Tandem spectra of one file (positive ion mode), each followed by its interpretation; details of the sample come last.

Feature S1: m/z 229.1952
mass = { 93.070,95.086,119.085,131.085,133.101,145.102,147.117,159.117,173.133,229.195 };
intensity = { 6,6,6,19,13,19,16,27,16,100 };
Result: Main product ions: 159.117 C12H15+, 145.102 C11H13+, 131.085 C10H11+. Ion formula C17H25+; adduct and structure open. Retention 7.0 min.

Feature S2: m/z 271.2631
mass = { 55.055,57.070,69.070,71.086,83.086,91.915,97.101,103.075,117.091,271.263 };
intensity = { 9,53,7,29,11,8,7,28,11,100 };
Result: Main product ions: 117.091 C6H13O2+, 103.075 C5H11O2+, 83.086 C6H11+, 71.086 C5H11+, 57.070 C4H9+, 55.055 C4H7+. Ion C17H35O2+, likely [M+H]+ of C17H34O2; structure open. Likely class: Fatty Acyls. Retention 9.2 min.

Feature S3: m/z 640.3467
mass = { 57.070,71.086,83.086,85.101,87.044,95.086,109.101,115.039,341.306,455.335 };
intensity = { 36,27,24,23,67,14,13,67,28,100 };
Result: Fragment formulas: 455.335 C26H47O6+, 115.039 C5H7O3+, 87.044 C4H7O2+. Ion formula C29H55NO12P+; adduct and structure open. Likely class: Glycerophospholipids. Retention 7.2 min.

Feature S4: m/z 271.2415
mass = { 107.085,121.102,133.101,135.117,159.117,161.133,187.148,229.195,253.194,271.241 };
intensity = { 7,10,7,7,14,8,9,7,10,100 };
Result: Ion formula C20H31+; adduct and structure open. Retention 8.2 min.

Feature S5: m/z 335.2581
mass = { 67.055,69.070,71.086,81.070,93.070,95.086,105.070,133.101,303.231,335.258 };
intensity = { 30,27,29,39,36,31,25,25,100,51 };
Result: Fragment formulas: 95.086 C7H11+, 93.070 C7H9+, 81.070 C6H9+. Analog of FA 20:4; mass difference +30.0106, +CH2O. (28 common, 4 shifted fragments) Likely C21H34O3, observed as [M+H]+. Treat the relationship as a lead only. Retention 6.9 min.

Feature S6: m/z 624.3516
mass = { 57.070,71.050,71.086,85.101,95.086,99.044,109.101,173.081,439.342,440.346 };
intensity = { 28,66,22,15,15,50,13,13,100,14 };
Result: Fragments: 439.342 C26H47O5+, 99.044 C5H7O2+, 95.086 C7H11+, 71.086 C5H11+, 71.050 C4H7O+, 57.070 C4H9+. Ion formula C29H55NO11P+; adduct and structure open. Likely class: Glycerophospholipids. Retention 7.4 min.

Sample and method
Sample origin: Mus musculus
MS platform: Q Exactive
Method: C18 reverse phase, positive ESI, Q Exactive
Extract: methanol-water (1:1)
Material: kidney
Sex: female
Study: ABX 3D Mouse Plates 17-21
Keywords: Antibiotics, mouse models
Accession: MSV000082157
